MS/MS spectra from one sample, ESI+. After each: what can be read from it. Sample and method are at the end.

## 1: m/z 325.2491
81.0701 75 "C6H9+"
86.0966 64 "C5H12N+"
98.0965 653 "C6H12N+"
111.0442 83 "C6H7O2+"
128.0707 73
168.1385 397 "C10H18NO+"
196.1334 999 "C11H18NO2+"
198.1490 127 "C11H20NO2+"
208.1335 78 "C12H18NO2+"
240.1597 68 "C13H22NO3+ loss of C5H11N"
Call: Likely formula C18H32N2O3 ([M+H]+, ion C18H33N2O3+). Confidence 0.94. RT 415 s.

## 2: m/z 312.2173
81.0701 73 "C6H9+"
93.0699 100 "C7H9+"
97.0648 75 "C6H9O+"
107.0855 94 "C8H11+"
149.1326 820 "C11H17+"
167.1431 272 "C11H19O+"
184.1697 342 "C11H22NO+"
266.2116 569 "C16H28NO2+ loss of CH2O2"
294.2065 999 "C17H28NO3+ loss of H2O"
312.2157 153 "C17H30NO4+ (precursor)"
Call: Ion formula C17H30NO4+; adduct and structure open. Confidence 1.00. RT 416 s.

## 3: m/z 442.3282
114.0550 237 "C5H8NO2+"
170.1539 670 "C10H20NO+"
196.1332 740 "C11H18NO2+"
198.1488 999 "C11H20NO2+"
210.1489 244 "C12H20NO2+"
228.1595 215 "C12H22NO3+"
245.1860 225 "C12H25N2O3+"
323.1966 242
410.3014 171 "C22H40N3O4+ loss of CH4O"
442.3279 382 "C23H44N3O5+ (precursor)"
Call: Likely formula C23H43N3O5 ([M+H]+, ion C23H44N3O5+). Likely class: Fatty Acyls. Confidence 0.97. RT 417 s.

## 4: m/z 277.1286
105.0183 75 "C3H5O4+"
115.0389 30 "C5H7O3+"
129.0182 110 "C5H5O4+"
133.0496 186 "C5H9O4+"
139.0026 38
157.0150 27
157.0497 999 "C7H9O4+"
203.0914 33 "C9H15O5+ loss of C3H6O2"
Call: Triethyl citrate, C12H20O7, [M+H]+, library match (level 2). SMILES C(C(=O)OCC)C(O)(CC(=O)OCC)C(=O)OCC No standard was run, so an isomer is possible. RT 418 s.

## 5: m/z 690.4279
81.0701 80 "C6H9+"
87.0442 131 "C4H7O2+"
89.0599 606 "C4H9O2+"
99.0442 999 "C5H7O2+"
99.0805 134 "C6H11O+"
117.0547 68 "C5H9O3+"
133.0861 480 "C6H13O3+"
143.1068 79 "C8H15O2+"
177.1123 105 "C8H17O4+"
210.1490 56 "C12H20NO2+"
Call: Likely formula C31H60O15 ([M+NH4]+, ion C31H64NO15+). Likely class: Organooxygen compounds. Confidence 0.99. RT 419 s.
Ranked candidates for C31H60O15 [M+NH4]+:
- C#CCOCCOCCOCCOCCOCCOCCOCCOCCOCCOCCOCCOCCOCCOCCO: 0.19
- C=CC(=O)OCCOCCOCCOCCOCCOCCOCCOCCOCCOCCOCCOCCOCCOCC: 0.06
- not listed: 0.75

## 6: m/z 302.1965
96.0808 427 "C6H10N+"
110.0965 272 "C7H12N+"
114.0914 893 "C6H12NO+"
128.1071 999 "C7H14NO+"
143.1068 244 "C8H15O2+"
224.1283 336 "C12H18NO3+ loss of C3H10O2"
238.1439 524 "C13H20NO3+ loss of C2H8O2"
242.1754 310 "C13H24NO3+ loss of C2H4O2"
270.1702 575 "C14H24NO4+ loss of CH4O"
302.1963 226 "C15H28NO5+ (precursor)"
Call: Likely formula C15H27NO5 ([M+H]+, ion C15H28NO5+). Confidence 0.97. RT 422 s.
Ranked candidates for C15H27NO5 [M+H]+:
- O=C(O)CCCCCCNC(=O)CCCCCCC(=O)O (in silico): 0.05
- O=C(O)CCCCCCCC(=O)NCCCCCC(=O)O (in silico): 0.05
- not listed: 0.90

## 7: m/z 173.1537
81.0701 84 "C6H9+ loss of C4H12O2"
95.0856 142 "C7H11+ loss of C3H10O2"
100.1123 211
115.1117 108 "C7H15O+ loss of C3H6O"
117.0911 999 "C6H13O2+ loss of C4H8"
128.1432 86
131.0856 203
145.0651 71
145.1013 198
173.1536 222 "C10H21O2+ (precursor)"
Call: Likely formula C10H20O2 ([M+H]+, ion C10H21O2+). Confidence 0.95. RT 422 s.

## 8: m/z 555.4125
100.0758 686 "C5H10NO+"
100.1121 272 "C6H14N+"
115.0755 500 "C6H11O2+"
170.1541 521 "C10H20NO+"
192.1020 372 "C11H14NO2+"
198.1490 853 "C11H20NO2+"
210.1490 827 "C12H20NO2+"
314.2808 356 "C17H36N3O2+"
358.2704 411 "C18H36N3O4+"
555.4126 999 "C29H55N4O6+ (precursor)"
Call: Likely formula C29H54N4O6 ([M+H]+, ion C29H55N4O6+). Likely class: Fatty Acyls. Confidence 0.95. RT 423 s.

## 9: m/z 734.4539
81.0701 71 "C6H9+"
87.0442 121 "C4H7O2+"
89.0598 576 "C4H9O2+"
99.0442 999 "C5H7O2+"
99.0805 130 "C6H11O+"
117.0548 58 "C5H9O3+"
133.0860 402 "C6H13O3+"
143.1068 65 "C8H15O2+"
177.1124 106 "C8H17O4+"
187.1330 66 "C10H19O3+"
Call: Likely formula C33H64O16 ([M+NH4]+, ion C33H68NO16+). Confidence 0.97. RT 424 s.

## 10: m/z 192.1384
91.0542 22
100.0757 60 "C5H10NO+ loss of C7H8"
103.0391 29
104.0423 23
109.0649 28
117.0547 101
118.0581 120
119.0492 999 "C8H7O+ loss of C4H11N"
192.1384 877 "C12H18NO+ (precursor)"
Call: Ion formula C12H18NO+; adduct and structure open. Likely class: Benzene and substituted derivatives. Confidence 1.00. RT 424 s.

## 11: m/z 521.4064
100.1121 169 "C6H14N+"
168.1748 454 "C11H22N+"
182.1541 62 "C11H20NO+"
209.1650 153 "C12H21N2O+"
210.1491 174 "C12H20NO2+"
294.2543 75 "C17H32N3O+"
394.3432 114 "C23H44N3O2+"
453.3440 66 "C24H45N4O4+ loss of C5H8"
503.3960 140 "C29H51N4O3+ loss of H2O"
521.4066 999 "C29H53N4O4+ (precursor)"
Call: Likely formula C29H52N4O4 ([M+H]+, ion C29H53N4O4+). Confidence 0.87. RT 426 s.

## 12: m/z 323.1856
163.0754 100 "C10H11O2+"
191.0703 132 "C11H11O3+"
207.1016 174 "C12H15O3+"
209.0810 999 "C11H13O4+"
247.1331 327 "C15H19O3+ loss of C3H8O2"
249.1122 253 "C14H17O4+ loss of C4H10O"
265.1436 287 "C15H21O4+ loss of C3H6O"
287.1643 113 "C18H23O3+ loss of 2 H2O"
305.1756 199 "C18H25O4+ loss of H2O"
323.1864 769 "C18H27O5+ (precursor)"
Call: Ion formula C18H27O5+; adduct and structure open. Confidence 1.00. RT 427 s.

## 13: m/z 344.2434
81.0700 45 "C6H9+"
98.0964 223 "C6H12N+"
99.0804 46 "C6H11O+"
116.1070 75 "C6H14NO+"
198.1488 336 "C11H20NO2+"
226.1438 999 "C12H20NO3+"
244.1544 538 "C12H22NO4+"
Call: Ion formula C18H34NO5+; adduct and structure open. Confidence 0.94. RT 429 s.

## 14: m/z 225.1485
107.0856 204 "C8H11+"
109.1013 999 "C8H13+"
121.1013 221 "C9H13+"
147.1169 210 "C11H15+ loss of C2H6O3"
149.0963 308 "C10H13O+ loss of C3H8O2"
165.0911 174 "C10H13O2+ loss of C3H8O"
165.1276 147 "C11H17O+ loss of C2H4O2"
189.1276 190 "C13H17O+ loss of 2 H2O"
207.1382 265 "C13H19O2+ loss of H2O"
225.1484 355 "C13H21O3+ (precursor)"
Call: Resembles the [M+H]+ spectrum of 7-methylidene-10-oxo-4-propan-2-ylundec-5-enoic acid (C=C(C=CC(CCC(=O)O)C(C)C)CCC(C)=O, m/z 253.1798); the precursor differs by -C2H4. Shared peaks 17, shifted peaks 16. That gives C13H20O3 ([M+H]+). Treat the relationship as a lead only. RT 433 s.

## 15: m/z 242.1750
100.0757 84 "C5H10NO+"
100.1121 97 "C6H14N+"
114.0914 53 "C6H12NO+"
115.0755 22
126.0914 24
166.1228 32
182.1540 523 "C11H20NO+ loss of C2H4O2"
210.1134 41
210.1490 999 "C12H20NO2+ loss of CH4O"
242.1751 282 "C13H24NO3+ (precursor)"
Call: Likely formula C13H23NO3 ([M+H]+, ion C13H24NO3+). Confidence 0.98. RT 435 s.

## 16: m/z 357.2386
96.0808 403 "C6H10N+"
114.0914 999 "C6H12NO+"
129.0911 296 "C7H13O2+"
198.1490 133 "C11H20NO2+"
206.1177 367
224.1283 570 "C12H18NO3+"
226.1441 159 "C12H20NO3+"
228.1597 173 "C12H22NO3+"
256.1545 629 "C13H22NO4+"
273.1811 189 "C13H25N2O4+ loss of C5H8O"
Call: Ion formula C18H33N2O5+; adduct and structure open. Confidence 0.91. RT 436 s.

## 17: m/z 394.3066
82.0653 112 "C5H8N+"
88.1121 98 "C5H14N+"
110.0600 713 "C6H8NO+"
170.1539 619 "C10H20NO+"
180.1383 998 "C11H18NO+"
197.1648 261 "C11H21N2O+"
198.1488 999 "C11H20NO2+"
307.2016 416 "C17H27N2O3+ loss of C5H13N"
376.2959 79 "C22H38N3O2+ loss of H2O"
394.3065 643 "C22H40N3O3+ (precursor)"
Call: Ion formula C22H40N3O3+; adduct and structure open. Confidence 0.97. RT 439 s.

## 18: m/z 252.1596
75.0443 30
91.0543 32
121.0649 31
149.0599 999 "C9H9O2+"
179.0704 257 "C10H11O3+ loss of C4H11N"
220.1335 988 "C13H18NO2+ loss of CH4O"
234.1071 25
234.1498 24
235.1323 36
252.1592 632 "C14H22NO3+ (precursor)"
Call: Likely formula C14H21NO3 ([M+H]+, ion C14H22NO3+). Likely class: Benzene and substituted derivatives. Confidence 1.00. RT 442 s.
Ranked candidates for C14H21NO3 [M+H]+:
- CCN(CC)C(=O)c1cccc(C(OC)OC)c1 (in silico): 0.14
- N,N-diethyl-4-methoxy-3-(methoxymethyl)benzamide, CCN(CC)C(=O)c1ccc(OC)c(COC)c1: 0.04
- not listed: 0.82

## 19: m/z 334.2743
91.0543 416 "C7H7+"
242.2116 257 "C14H28NO2+ loss of C7H8"
281.1539 13
299.1643 10
334.2742 999 "C21H36NO2+ (precursor)"
Call: Likely formula C21H36NO2 ([M]+, ion C21H36NO2+). Likely class: Benzene and substituted derivatives. Confidence 0.96. RT 443 s.
Ranked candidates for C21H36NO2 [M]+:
- C[N+](C)(CCCCCCCCCCCC(=O)O)Cc1ccccc1 (in silico): 0.20
- not listed: 0.80

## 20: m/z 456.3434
100.1121 233 "C6H14N+"
170.1540 597 "C10H20NO+"
182.1540 218 "C11H20NO+"
198.1489 999 "C11H20NO2+"
210.1490 927 "C12H20NO2+"
259.2018 299 "C13H27N2O3+"
337.2123 174
369.2387 181 "C19H33N2O5+ loss of C5H13N"
424.3172 172 "C23H42N3O4+ loss of CH4O"
456.3438 634 "C24H46N3O5+ (precursor)"
Call: Likely formula C24H45N3O5 ([M+H]+, ion C24H46N3O5+). Confidence 0.97. RT 443 s.

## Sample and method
Source given for the study: environmental samples
Mass spectrometer: Q Exactive
Study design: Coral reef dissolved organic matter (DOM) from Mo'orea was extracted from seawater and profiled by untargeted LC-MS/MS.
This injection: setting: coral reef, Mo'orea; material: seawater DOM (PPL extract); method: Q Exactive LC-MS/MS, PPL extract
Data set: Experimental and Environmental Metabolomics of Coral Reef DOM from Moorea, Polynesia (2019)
